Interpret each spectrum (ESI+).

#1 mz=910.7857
INTENSE, >50%: m/z 910.7878 [C58H104NO6+ precursor]
MODERATE, 10-50%: m/z 575.5036 [C37H67O4+] 599.5047 [C39H67O4+] 613.5197 [C40H69O4+] 892.8503 893.7625 [C58H101O6+ loss of NH3]
FAINT, <10%: m/z 263.2381 [C18H31O+] 264.2688 [C18H34N+] 561.4914 563.5033 [C36H67O4+] 573.4908 [C37H65O4+] 577.5207 [C37H69O4+] 587.5055 [C38H67O4+] 589.5196 [C38H69O4+] 597.4889 [C39H65O4+] 601.5211 [C39H69O4+] 611.5036 [C40H67O4+] 612.6090 [C42H78NO+] 615.5346 [C40H71O4+] 623.5020 [C41H67O4+] 625.5197 [C41H69O4+] 651.5345 [C43H71O4+]
Annotation?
triacylglycerol; TG 55:6; C58H100O6; [M+NH4]+. Eluted at 10.2 min.

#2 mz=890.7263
INTENSE, >50%: m/z 890.7270 [C57H96NO6+ precursor]
MODERATE, 10-50%: m/z 577.5186 [C37H69O4+] 591.4981 [C37H67O5+] 617.5142 [C39H69O5+] 873.7538
FAINT, <10%: m/z 545.4551 [C35H61O4+] 569.4542 [C37H61O4+] 571.4723 [C37H63O4+] 573.4909 575.5023 [C37H67O4+] 579.5341 [C37H71O4+] 589.4827 [C37H65O5+] 593.5156 [C37H69O5+] 595.4702 [C39H63O4+] 599.5039 [C39H67O4+] 601.5200 [C39H69O4+] 603.5319 [C39H71O4+] 623.5075 [C41H67O4+] 821.6570 855.7450 873.7039 875.7273
Best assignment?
Tentative composition C57H96NO6+. Eluted at 9.7 min.

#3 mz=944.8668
INTENSE, >50%: m/z 944.8619 [C60H114NO6+ precursor]
MODERATE, 10-50%: m/z 88.1125 601.5195 [C39H69O4+] 603.5347 [C39H71O4+]
FAINT, <10%: m/z 88.0759 100.1124 245.2274 247.2413 263.2377 [C18H31O+] 265.2534 [C18H33O+] 339.2898 [C21H39O3+] 575.5054 [C37H67O4+] 577.5211 [C37H69O4+] 599.5050 605.5501 [C39H73O4+] 627.5359 633.5811 865.7697 883.7801 884.7806 900.7932 941.7666
What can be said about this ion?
The ion is C60H114NO6+. Likely class: Glycerolipids. (p = 0.93). Eluted at 10.5 min.

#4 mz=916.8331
INTENSE, >50%: m/z 916.8439
MODERATE, 10-50%: m/z 88.1131 605.5501 [C39H73O4+]
FAINT, <10%: m/z 88.0765 264.2685 [C18H34N+] 601.5223 [C39H69O4+] 603.5345 [C39H71O4+] 612.6088 [C42H78NO+] 615.4966 617.5082 636.6274 [C41H82NO3+] 856.7474 881.7536 898.8594 899.7721
Annotation?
The ion is C58H110NO6+. Likely class: Glycerolipids. (p = 0.95). Eluted at 10.2 min.

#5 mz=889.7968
INTENSE, >50%: m/z 889.7852 [C55H105N2O6+ precursor]
MODERATE, 10-50%: m/z 575.5026 577.5176 601.5182
FAINT, <10%: m/z 239.2373 [C16H31O+] 263.2364 [C18H31O+] 265.2536 [C18H33O+] 313.2734 [C19H37O3+] 339.2895 [C21H39O3+] 589.5215 [C38H69O4+] 590.5206 591.5363 [C38H71O4+] 592.5370 602.5220 603.5358 [C39H71O4+] 607.5284 [C38H71O5+] 607.6217 [C44H79+] 609.5444 [C38H73O5+] 632.6388 633.6378 871.8666 872.7672 [C55H102NO6+ loss of NH3]
What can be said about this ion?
The ion is C55H105N2O6+. This ion alone may not settle the call. (p = 0.93). Eluted at 10.4 min.

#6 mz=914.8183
INTENSE, >50%: m/z 914.8201 [C58H108NO6+ precursor]
MODERATE, 10-50%: m/z 601.5197 [C39H69O4+] 615.5355 [C40H71O4+] 617.5510 [C40H73O4+]
FAINT, <10%: m/z 264.2680 [C18H34N+] 577.5211 [C37H69O4+] 589.5218 [C38H69O4+] 591.5345 [C38H71O4+] 599.5060 [C39H67O4+] 603.5349 [C39H71O4+] 613.5178 [C40H69O4+] 619.5672 [C40H75O4+] 627.5372 [C41H71O4+] 629.5524 [C41H73O4+] 632.6342 [C42H82NO2+] 634.6503 [C42H84NO2+] 641.5513 [C42H73O4+] 652.6575 [C42H86NO3+] 879.7883 896.8795 897.7975 909.7814
What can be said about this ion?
The ion is C58H108NO6+. Likely class: Glycerolipids. (p = 0.99). Eluted at 10.6 min.

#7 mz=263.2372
INTENSE, >50%: m/z 263.2366 [C18H31O+ precursor]
MODERATE, 10-50%: m/z 67.0552 [C5H7+] 81.0707 [C6H9+] 95.0850 [C7H11+] 161.1297 245.2265 [C18H29+ loss of H2O]
FAINT, <10%: m/z 79.0544 [C6H7+] 91.0545 [C7H7+] 101.0070 107.0854 [C8H11+] 109.1011 [C8H13+] 121.0991 132.1396 133.1015 [C10H13+] 135.1158 [C10H15+] 143.0191 147.1148 163.1455 165.1639 [C12H21+ loss of C6H10O] 175.1481 [C13H19+ loss of C5H12O] 189.1663 203.1096
What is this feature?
The ion is C18H31O+. Likely class: Fatty Acyls. (p = 1.00). Eluted at 9.9 min.

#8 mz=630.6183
INTENSE, >50%: m/z 630.6184 [C42H80NO2+ precursor]
MODERATE, 10-50%: m/z 262.2520 [C18H32N+] 264.2670 [C18H34N+] 612.6091 [C42H78NO+ loss of H2O]
FAINT, <10%: m/z 81.0701 [C6H9+] 250.2525 [C17H32N+] 268.2678 271.2452 280.2622 [C18H34NO+] 282.2785 [C18H36NO+] 341.3011 342.3113 600.6055 [C41H78NO+ loss of CH2O] 627.5359 628.5439
Which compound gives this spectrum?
Level 3: Cer 42:2;O2 | C42H81NO3 | [M+H-H2O]+. Eluted at 10.5 min.

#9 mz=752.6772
INTENSE, >50%: m/z 752.6764 [C46H90NO6+ precursor]
MODERATE, 10-50%: m/z 453.3942 [C28H53O4+] 479.4105 [C30H55O4+] 495.4399 [C31H59O4+]
FAINT, <10%: m/z 88.1132 451.3736 465.3940 [C29H53O4+] 467.4096 [C29H55O4+] 481.4283 [C30H57O4+] 493.4272 [C31H57O4+] 507.4433 [C32H59O4+] 509.4659 523.4720 [C33H63O4+] 535.4727 [C34H63O4+] 537.4884 [C34H65O4+] 549.4896 [C35H65O4+] 551.5065 [C35H67O4+] 563.5054 [C36H67O4+] 565.5201 [C36H69O4+] 577.5185 [C37H69O4+] 591.5322 [C38H71O4+] 734.7394
Annotation?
The ion is C46H90NO6+. Likely class: Glycerolipids. (p = 1.00). Eluted at 9.7 min.

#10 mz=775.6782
INTENSE, >50%: m/z 775.6808 [C49H91O6+ precursor]
MODERATE, 10-50%: m/z 495.4411 [C31H59O4+] 519.4407 [C33H59O4+] 575.5047 [C37H67O4+] 757.6784
FAINT, <10%: m/z 159.1201 184.0705 245.2206 257.2101 [C15H29O3+] 263.2346 [C18H31O+] 445.2061 491.4082 [C31H55O4+] 493.4232 [C31H57O4+] 521.4586 [C33H61O4+] 547.4756 [C35H63O4+] 549.4962 577.5211 [C37H69O4+] 603.5320 [C39H71O4+] 715.4557 739.7420 757.5662 757.7900
Which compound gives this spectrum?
C49H91O6+; most likely C49H90O6 as [M+H]+. No structure assigned. Likely class: Glycerolipids. (p = 0.97). Eluted at 9.9 min.

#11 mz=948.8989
INTENSE, >50%: m/z 948.8990 [C60H118NO6+ precursor]
MODERATE, 10-50%: m/z 577.5201 [C37H69O4+] 649.6140 [C42H81O4+] 675.6292 [C44H83O4+]
FAINT, <10%: m/z 549.4883 [C35H65O4+] 563.5056 [C36H67O4+] 579.5318 591.5349 [C38H71O4+] 605.5516 [C39H73O4+] 647.5988 [C42H79O4+] 661.6138 [C43H81O4+] 663.6287 [C43H83O4+] 677.6455 [C44H85O4+] 689.6450 [C45H85O4+] 703.6629 [C46H87O4+] 931.8710
What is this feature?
Lipid: TG 57:1 (C60H114O6, [M+NH4]+). Eluted at 11.4 min.

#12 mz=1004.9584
INTENSE, >50%: m/z 1004.9600 [C64H126NO6+ precursor]
MODERATE, 10-50%: m/z 605.5485 [C39H73O4+] 703.6643 [C46H87O4+] 705.6783 [C46H89O4+] 731.6916 [C48H91O4+]
FAINT, <10%: m/z 468.3582 469.3650 [C31H49O3+] 549.4910 559.4135 563.5040 [C36H67O4+] 577.5201 [C37H69O4+] 591.5380 [C38H71O4+] 619.5765 633.5770 [C41H77O4+] 675.6286 [C44H83O4+] 717.6741 [C47H89O4+] 719.6954 [C47H91O4+] 733.7046 [C48H93O4+] 759.7318 926.7942 945.5356 1001.7456
Which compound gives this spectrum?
Lipid: TG 61:1 (C64H122O6, [M+NH4]+). Eluted at 12.0 min.

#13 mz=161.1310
INTENSE, >50%: m/z 105.0705 [C8H9+ loss of C4H8] 161.1325 [C12H17+ precursor]
MODERATE, 10-50%: m/z 77.0394 [C6H5+ loss of C6H12] 79.0561 81.0708 [C6H9+ loss of C6H8] 91.0553 [C7H7+ loss of C5H10] 93.0720 117.0700 [C9H9+ loss of C3H8] 119.0856 [C9H11+ loss of C3H6] 133.1016 [C10H13+ loss of C2H4]
FAINT, <10%: m/z 55.0574 65.0403 67.0563 95.0862 [C7H11+ loss of C5H6] 103.0550 [C8H7+ loss of C4H10] 107.0872 115.0545 120.0939 128.0640 131.0830 132.0937 159.1172
Which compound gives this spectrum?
The ion is C12H17+. (p = 1.00). Eluted at 10.9 min.

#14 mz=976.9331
INTENSE, >50%: m/z 976.9279 [C62H122NO6+ precursor]
MODERATE, 10-50%: m/z 577.5198 [C37H69O4+] 677.6462 [C44H85O4+] 703.6643 [C46H87O4+]
FAINT, <10%: m/z 549.4846 [C35H65O4+] 563.5053 [C36H67O4+] 591.5272 605.5488 [C39H73O4+] 619.5610 649.6105 663.6330 675.6315 [C44H83O4+] 689.6412 [C45H85O4+] 691.6503 691.6802 705.6794 [C46H89O4+] 717.6811 719.6887 731.6974 959.9241 973.8105
What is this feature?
Level 3: TG 59:1 | C62H118O6 | [M+NH4]+. Eluted at 11.7 min.

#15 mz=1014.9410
INTENSE, >50%: m/z 1014.9460 [C65H124NO6+ precursor]
MODERATE, 10-50%: m/z 601.5187 [C39H69O4+] 715.6609 [C47H87O4+] 717.6765 [C47H89O4+]
FAINT, <10%: m/z 149.0213 263.2355 265.2499 573.4888 575.5031 [C37H67O4+] 577.5236 603.5402 629.5515 [C41H73O4+] 657.5873 687.6283 [C45H83O4+] 691.6586 [C45H87O4+] 713.6416 [C47H85O4+] 719.6912 [C47H91O4+] 741.6857 743.6905 [C49H91O4+] 954.9754 955.4738 997.9155 [C65H121O6+ loss of NH3]
What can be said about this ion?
Level 3: TG 62:3 | C65H120O6 | [M+NH4]+. Eluted at 11.6 min.

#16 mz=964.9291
INTENSE, >50%: m/z 964.9275 [C61H122NO6+ precursor]
MODERATE, 10-50%: m/z 551.5031 [C35H67O4+] 579.5336 [C37H71O4+] 663.6284 [C43H83O4+] 691.6600 [C45H87O4+]
FAINT, <10%: m/z 470.3721 537.4908 565.5212 607.5633 [C39H75O4+] 635.5991 677.6460 705.6783 719.6897 [C47H91O4+] 961.7926 961.8251
What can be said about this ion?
triacylglycerol; TG 58:0; C61H118O6; [M+NH4]+. Only the total of carbons and double bonds is known. Eluted at 11.8 min.

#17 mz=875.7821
INTENSE, >50%: m/z 875.7820 [C54H103N2O6+ precursor]
MODERATE, 10-50%: m/z 575.4984 576.5059 577.5115 [C32H69N2O6+] 578.5154 [C36H68NO4+] 600.5081 601.5118 [C34H69N2O6+] 602.5154 [C38H68NO4+] 858.7567 [C54H100NO6+ loss of NH3]
FAINT, <10%: m/z 261.2214 262.2245 263.2353 264.2405 573.4885 574.4924 579.5261 580.5296 [C36H70NO4+] 599.5043 603.5272 [C34H71N2O6+] 604.5307 [C38H70NO4+] 840.7437 [C54H98NO5+ loss of H2O + NH3] 872.9547
Best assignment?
Tentative composition C54H103N2O6+. (p = 0.55). Eluted at 10.2 min.
Possible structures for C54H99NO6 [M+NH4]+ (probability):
  CCCCCC=CCC=CCCCCCCCC(=O)OC(COC(=O)CCCCCCCC=CCCCCCCCN)COC(=O)CCCCCCCCCCCCCCC (in silico): 7%
  CCCCCC=CCC=CCCCCCCCC(=O)OCC(COC(=O)CCCCCCCC=CCCCCCCCN)OC(=O)CCCCCCCCCCCCCCC (in silico): 4%
  something else: 89%

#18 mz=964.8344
INTENSE, >50%: m/z 88.1126 [C5H14N+] 877.7283 [C57H97O6+ loss of C5H13N]
MODERATE, 10-50%: m/z 88.0769 [C4H10NO+] 575.5023 [C37H67O4+] 601.5215 653.5483 [C43H73O4+] 904.6461 947.7709
FAINT, <10%: m/z 263.2366 [C18H31O+] 339.2916 521.4357 573.4861 [C37H65O4+] 595.4754 [C39H63O4+] 597.4890 [C39H65O4+] 598.4996 603.5337 [C39H71O4+] 627.5297 [C41H71O4+] 651.5449 653.5807 [C44H77O3+] 947.6771 947.8053 [C62H107O6+ loss of NH3]
What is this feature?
Tentative composition C62H110NO6+. (p = 0.83). Eluted at 9.9 min.

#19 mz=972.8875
INTENSE, >50%: m/z 972.8928 [C62H118NO6+ precursor]
MODERATE, 10-50%: m/z 603.5322 [C39H71O4+] 673.6124 [C44H81O4+]
FAINT, <10%: m/z 265.2523 575.4994 [C37H67O4+] 589.5149 [C38H69O4+] 601.5198 [C39H69O4+] 645.5740 650.6097 659.5985 [C43H79O4+] 671.5941 [C44H79O4+] 672.6054 674.6121 675.6272 [C44H83O4+] 685.6016 687.6277 699.6271 [C46H83O4+] 701.6488 [C46H85O4+] 912.8013 937.8203 955.8635 [C62H115O6+ loss of NH3]
Identity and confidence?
C62H118NO6+; most likely C62H114O6 as [M+NH4]+. No structure assigned. Likely class: Glycerolipids. (p = 0.91). Eluted at 11.1 min.

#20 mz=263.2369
INTENSE, >50%: m/z 263.2361 [C18H31O+ precursor]
MODERATE, 10-50%: m/z 67.0551 [C5H7+] 81.0710 [C6H9+] 95.0853 [C7H11+] 109.1006 [C8H13+] 245.2263 [C18H29+ loss of H2O]
FAINT, <10%: m/z 55.0583 69.0714 79.0569 91.0540 [C7H7+] 105.0694 [C8H9+] 119.0868 121.0985 123.1202 132.1384 133.0991 135.1177 [C10H15+] 141.1265 [C9H17O+] 147.1147 165.1636 [C12H21+ loss of C6H10O] 175.1488 [C13H19+ loss of C5H12O] 227.1589
What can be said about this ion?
The ion is C18H31O+. Likely class: Fatty Acyls. (p = 1.00). Eluted at 10.3 min.

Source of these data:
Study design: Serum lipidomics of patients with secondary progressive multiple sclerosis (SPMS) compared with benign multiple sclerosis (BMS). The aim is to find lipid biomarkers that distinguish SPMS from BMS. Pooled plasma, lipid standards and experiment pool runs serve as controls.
Preparation in this study: Serum lipid extraction.
Run type: pooled QC
Method: LC-QTOF positive mode
Study: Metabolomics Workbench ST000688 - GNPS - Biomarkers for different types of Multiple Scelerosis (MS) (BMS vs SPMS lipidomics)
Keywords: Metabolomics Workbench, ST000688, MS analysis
